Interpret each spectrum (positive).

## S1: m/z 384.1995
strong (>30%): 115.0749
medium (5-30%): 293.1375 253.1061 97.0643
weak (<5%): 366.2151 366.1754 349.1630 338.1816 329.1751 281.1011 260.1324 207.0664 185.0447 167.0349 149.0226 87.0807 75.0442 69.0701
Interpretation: Likely formula C19H26O7 ([M+NH4]+, ion C19H30NO7+). Observed at 793 s.
Assigned peaks: 97.0643: C6H9O+; 115.0749: C6H11O2+; 253.1061: C13H17O5+ (C6H13NO2 lost); 281.1011: C14H17O6+ (C5H13NO lost); 293.1375: C16H21O5+ (C3H9NO2 lost)

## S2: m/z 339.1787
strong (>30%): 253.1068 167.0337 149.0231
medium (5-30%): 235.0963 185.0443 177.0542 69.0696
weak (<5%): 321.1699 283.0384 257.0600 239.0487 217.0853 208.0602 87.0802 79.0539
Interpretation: Likely formula C18H26O6 ([M+H]+, ion C18H27O6+). Likely class: Benzene and substituted derivatives. Observed at 799 s.
Assigned peaks: 69.0696: C5H9+; 149.0231: C8H5O3+ (C10H22O3 lost); 167.0337: C8H7O4+ (C10H20O2 lost); 177.0542: C10H9O3+ (C8H18O3 lost); 185.0443: C8H9O5+ (C10H18O lost); 235.0963: C13H15O4+ (C5H12O2 lost); 253.1068: C13H17O5+ (C5H10O lost)
Ranked candidates for C18H26O6 [M+H]+: bis(3-hydroxy-2,2-dimethylpropyl) benzene-1,4-dicarboxylate, CC(C)(CO)COC(=O)c1ccc(C(=O)OCC(C)(C)CO)cc1 29%; bis(5-hydroxypentyl) benzene-1,4-dicarboxylate, O=C(OCCCCCO)c1ccc(C(=O)OCCCCCO)cc1 19%; something else 52%

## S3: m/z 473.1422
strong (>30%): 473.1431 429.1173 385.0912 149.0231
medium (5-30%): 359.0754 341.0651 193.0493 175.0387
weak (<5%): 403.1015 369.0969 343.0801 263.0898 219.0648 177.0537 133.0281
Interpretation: Composition C24H25O10+; not identified further. Observed at 804 s.
Assigned peaks: 149.0231: C8H5O3+; 175.0387: C10H7O3+; 193.0493: C10H9O4+; 341.0651: C18H13O7+ (C6H12O3 lost); 359.0754: C18H15O8+ (C6H10O2 lost); 385.0912: C20H17O8+ (C4H8O2 lost); 429.1173: C22H21O9+ (C2H4O lost); 473.1431: precursor

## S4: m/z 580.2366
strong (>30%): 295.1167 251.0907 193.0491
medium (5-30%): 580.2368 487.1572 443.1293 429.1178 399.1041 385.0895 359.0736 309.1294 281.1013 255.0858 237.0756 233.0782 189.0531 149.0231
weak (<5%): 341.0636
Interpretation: Likely formula C28H34O12 ([M+NH4]+, ion C28H38NO12+). Observed at 805 s.
Assigned peaks: 149.0231: C8H5O3+; 189.0531: C11H9O3+; 193.0491: C10H9O4+; 237.0756: C12H13O5+; 251.0907: C13H15O5+; 255.0858: C12H15O6+; 281.1013: C14H17O6+; 295.1167: C15H19O6+; 487.1572: C25H27O10+ (C3H11NO2 lost); 580.2368: precursor

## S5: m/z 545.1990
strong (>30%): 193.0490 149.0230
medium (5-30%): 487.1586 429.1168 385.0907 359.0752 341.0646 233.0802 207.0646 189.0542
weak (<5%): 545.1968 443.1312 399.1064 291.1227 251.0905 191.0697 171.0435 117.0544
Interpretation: Composition C28H33O11+; not identified further. Observed at 808 s.
Assigned peaks: 149.0230: C8H5O3+; 189.0542: C11H9O3+; 193.0490: C10H9O4+; 207.0646: C11H11O4+; 233.0802: C13H13O4+; 341.0646: C18H13O7+; 359.0752: C18H15O8+ (C10H18O3 lost); 385.0907: C20H17O8+ (C8H16O3 lost); 429.1168: C22H21O9+ (C6H12O2 lost); 487.1586: C25H27O10+ (C3H6O lost); 545.1968: precursor

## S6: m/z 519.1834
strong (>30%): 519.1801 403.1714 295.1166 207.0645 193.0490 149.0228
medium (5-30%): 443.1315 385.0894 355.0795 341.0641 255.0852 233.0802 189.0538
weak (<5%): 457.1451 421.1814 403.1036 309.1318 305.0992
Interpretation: Not annotated. Observed at 814 s.

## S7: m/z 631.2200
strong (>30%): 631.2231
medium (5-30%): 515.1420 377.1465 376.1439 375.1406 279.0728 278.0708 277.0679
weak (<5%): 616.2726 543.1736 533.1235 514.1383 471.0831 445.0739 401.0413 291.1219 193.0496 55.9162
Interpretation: No confident match or formula. Observed at 818 s.

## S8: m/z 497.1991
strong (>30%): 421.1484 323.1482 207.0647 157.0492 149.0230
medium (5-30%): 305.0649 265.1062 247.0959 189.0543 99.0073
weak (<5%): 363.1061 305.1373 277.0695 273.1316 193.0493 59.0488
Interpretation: Composition C24H33O11+; not identified further. Observed at 823 s.
Assigned peaks: 59.0488: C3H7O+; 99.0073: C4H3O3+; 149.0230: C8H5O3+; 157.0492: C7H9O4+; 189.0543: C11H9O3+; 207.0647: C11H11O4+; 247.0959: C14H15O4+; 265.1062: C14H17O5+; 305.0649: C15H13O7+ (C9H20O4 lost); 323.1482: C17H23O6+ (C7H10O5 lost); 363.1061: C18H19O8+ (C6H14O3 lost); 421.1484: C21H25O9+ (C3H8O2 lost)

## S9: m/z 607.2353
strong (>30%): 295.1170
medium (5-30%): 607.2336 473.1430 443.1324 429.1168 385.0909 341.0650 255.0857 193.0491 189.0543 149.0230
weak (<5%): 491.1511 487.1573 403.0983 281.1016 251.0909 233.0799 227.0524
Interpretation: No annotation. Observed at 824 s.

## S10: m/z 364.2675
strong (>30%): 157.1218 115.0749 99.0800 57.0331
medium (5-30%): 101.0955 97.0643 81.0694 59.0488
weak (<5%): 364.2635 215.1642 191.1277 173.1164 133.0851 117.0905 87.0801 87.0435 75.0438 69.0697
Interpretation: Likely formula C18H34O6 ([M+NH4]+, ion C18H38NO6+). Observed at 826 s.
Assigned peaks: 57.0331: C3H5O+; 59.0488: C3H7O+; 81.0694: C6H9+; 97.0643: C6H9O+; 99.0800: C6H11O+; 101.0955: C6H13O+; 115.0749: C6H11O2+; 157.1218: C9H17O2+

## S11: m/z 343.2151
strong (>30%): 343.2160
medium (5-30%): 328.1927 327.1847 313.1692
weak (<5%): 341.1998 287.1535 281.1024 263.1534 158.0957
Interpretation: Composition C24H27N2+; not identified further. Observed at 827 s.
Assigned peaks: 313.1692: C22H21N2+ (C2H6 lost); 327.1847: C23H23N2+ (CH4 lost); 328.1927: C23H24N2+•; 343.2160: precursor

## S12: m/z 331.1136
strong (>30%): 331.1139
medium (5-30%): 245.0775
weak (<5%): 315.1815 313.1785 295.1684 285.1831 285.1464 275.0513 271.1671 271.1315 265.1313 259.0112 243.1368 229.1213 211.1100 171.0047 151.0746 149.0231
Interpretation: Likely formula C16H20O6 ([M+Na]+, ion C16H20NaO6+). Observed at 828 s.
Assigned peaks: 149.0231: C8H5O3+ (C8H15NaO3 lost); 151.0746: C9H11O2+ (C7H9NaO4 lost); 229.1213: C15H17O2+ (CH3NaO4 lost); 245.0775: C12H14NaO4+ (C4H6O2 lost); 275.0513: C12H12NaO6+ (C4H8 lost); 331.1139: precursor

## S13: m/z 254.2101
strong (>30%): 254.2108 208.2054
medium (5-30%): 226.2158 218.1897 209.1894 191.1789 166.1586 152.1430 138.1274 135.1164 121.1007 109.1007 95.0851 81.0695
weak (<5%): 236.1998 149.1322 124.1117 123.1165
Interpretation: Composition C15H28NO2+; not identified further. Observed at 830 s.
Assigned peaks: 81.0695: C6H9+ (C9H19NO2 lost); 95.0851: C7H11+ (C8H17NO2 lost); 109.1007: C8H13+ (C7H15NO2 lost); 121.1007: C9H13+ (C6H15NO2 lost); 123.1165: C9H15+ (C6H13NO2 lost); 124.1117: C8H14N+ (C7H14O2 lost); 135.1164: C10H15+ (C5H13NO2 lost); 138.1274: C9H16N+ (C6H12O2 lost); 149.1322: C11H17+ (C4H11NO2 lost); 152.1430: C10H18N+ (C5H10O2 lost); 166.1586: C11H20N+ (C4H8O2 lost); 191.1789: C14H23+ (CH5NO2 lost); 208.2054: C14H26N+ (CH2O2 lost); 209.1894: C14H25O+ (CH3NO lost); 218.1897: C15H24N+ (2 H2O lost); 226.2158: C14H28NO+ (CO lost); 236.1998: C15H26NO+ (H2O lost); 254.2108: precursor

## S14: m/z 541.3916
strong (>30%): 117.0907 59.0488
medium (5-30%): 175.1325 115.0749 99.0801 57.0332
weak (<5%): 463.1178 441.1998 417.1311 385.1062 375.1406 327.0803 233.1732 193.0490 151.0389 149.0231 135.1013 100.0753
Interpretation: C27H56O10, seen as [M+H]+. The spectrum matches PPG (9), CC(COC(C)COC(C)COC(C)COC(C)COC(C)COC(C)COC(C)CO)OCC(C)O (MSI level 2). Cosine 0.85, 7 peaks. Observed at 832 s.
Assigned peaks: 57.0332: C3H5O+; 59.0488: C3H7O+; 99.0801: C6H11O+; 115.0749: C6H11O2+; 117.0907: C6H13O2+; 175.1325: C9H19O3+; 233.1732: C12H25O4+

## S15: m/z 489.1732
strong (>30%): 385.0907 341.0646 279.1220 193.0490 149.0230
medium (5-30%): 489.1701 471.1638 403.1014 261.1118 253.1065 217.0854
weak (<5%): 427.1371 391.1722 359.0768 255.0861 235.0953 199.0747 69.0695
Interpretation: Composition C25H29O10+; not identified further. Observed at 834 s.
Assigned peaks: 149.0230: C8H5O3+; 193.0490: C10H9O4+; 199.0747: C13H11O2+; 217.0854: C13H13O3+; 253.1065: C13H17O5+; 261.1118: C15H17O4+; 279.1220: C15H19O5+; 341.0646: C18H13O7+ (C7H16O3 lost); 385.0907: C20H17O8+ (C5H12O2 lost); 403.1014: C20H19O9+ (C5H10O lost); 471.1638: C25H27O9+ (H2O lost); 489.1701: precursor

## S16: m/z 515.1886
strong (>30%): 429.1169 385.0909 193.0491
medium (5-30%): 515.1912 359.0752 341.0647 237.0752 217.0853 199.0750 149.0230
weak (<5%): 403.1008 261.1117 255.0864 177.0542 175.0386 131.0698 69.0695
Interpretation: Tentative composition C27H31O10+. Observed at 837 s.
Assigned peaks: 69.0695: C5H9+; 149.0230: C8H5O3+; 193.0491: C10H9O4+; 199.0750: C13H11O2+; 217.0853: C13H13O3+; 237.0752: C12H13O5+; 261.1117: C15H17O4+; 341.0647: C18H13O7+ (C9H18O3 lost); 359.0752: C18H15O8+ (C9H16O2 lost); 385.0909: C20H17O8+ (C7H14O2 lost); 429.1169: C22H21O9+ (C5H10O lost); 515.1912: precursor

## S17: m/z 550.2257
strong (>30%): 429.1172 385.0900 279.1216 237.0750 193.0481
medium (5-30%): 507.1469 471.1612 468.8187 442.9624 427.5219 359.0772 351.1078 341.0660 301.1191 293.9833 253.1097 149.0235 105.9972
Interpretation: Likely formula C27H32O11 ([M+NH4]+, ion C27H36NO11+). Observed at 838 s.
Assigned peaks: 149.0235: C8H5O3+; 193.0481: C10H9O4+; 237.0750: C12H13O5+; 279.1216: C15H19O5+

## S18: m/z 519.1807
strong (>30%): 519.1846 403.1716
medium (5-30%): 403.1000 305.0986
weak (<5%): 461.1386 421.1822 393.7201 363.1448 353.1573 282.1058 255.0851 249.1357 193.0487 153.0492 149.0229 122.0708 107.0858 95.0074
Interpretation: Likely formula C24H32O11 ([M+Na]+, ion C24H32NaO11+). Observed at 839 s.
Assigned peaks: 149.0229: C8H5O3+; 193.0487: C10H9O4+; 255.0851: C12H15O6+; 305.0986: C14H18NaO6+; 403.1000: C18H20NaO9+ (C6H12O2 lost); 403.1716: C20H28NaO7+ (C4H4O4 lost); 421.1822: C20H30NaO8+ (C4H2O3 lost); 519.1846: precursor

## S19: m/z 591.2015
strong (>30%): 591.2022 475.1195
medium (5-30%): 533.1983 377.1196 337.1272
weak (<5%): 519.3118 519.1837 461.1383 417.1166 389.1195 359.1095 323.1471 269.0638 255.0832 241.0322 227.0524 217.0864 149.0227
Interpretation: Likely formula C27H36O13 ([M+Na]+, ion C27H36NaO13+). Observed at 840 s.
Assigned peaks: 149.0227: C8H5O3+; 227.0524: C8H12NaO6+; 255.0832: C10H16NaO6+; 269.0638: C12H13O7+; 323.1471: C17H23O6+; 337.1272: C17H21O7+; 359.1095: C17H20NaO7+; 377.1196: C17H22NaO8+; 389.1195: C18H22NaO8+; 417.1166: C21H21O9+ (C6H15NaO4 lost); 475.1195: C21H24NaO11+ (C6H12O2 lost); 591.2022: precursor

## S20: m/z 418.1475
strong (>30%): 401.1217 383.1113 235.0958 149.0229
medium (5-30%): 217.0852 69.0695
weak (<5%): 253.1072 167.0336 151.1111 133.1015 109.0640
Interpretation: Likely formula C21H20O8 ([M+NH4]+, ion C21H24NO8+). Observed at 841 s.
Assigned peaks: 69.0695: C5H9+; 149.0229: C8H5O3+; 217.0852: C13H13O3+; 235.0958: C13H15O4+ (C8H9NO4 lost); 383.1113: C21H19O7+ (H2O + NH3 lost); 401.1217: C21H21O8+ (NH3 lost)
Ranked candidates for C21H20O8 [M+NH4]+: CC(C)(COC(=O)c1ccc(C(=O)O)cc1)COC(=O)c1ccc(C(=O)O)cc1 17%; CC(C)(COC(=O)c1ccccc1C(=O)O)COC(=O)c1ccccc1C(=O)O 7%; CC(C)(COC(=O)c1cccc(C(=O)O)c1)COC(=O)c1cccc(C(=O)O)c1 7%; 4-[5-(4-carboxybenzoyl)oxypentoxycarbonyl]benzoic acid, O=C(O)c1ccc(C(=O)OCCCCCOC(=O)c2ccc(C(=O)O)cc2)cc1 4%; something else 65%

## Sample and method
Source given for the study: environmental samples
Mass spectrometer: LTQ Orbitrap Elite
Extract: solid phase extraction, PPL 200 mg
Material: bulk seawater dissolved organic matter
Study: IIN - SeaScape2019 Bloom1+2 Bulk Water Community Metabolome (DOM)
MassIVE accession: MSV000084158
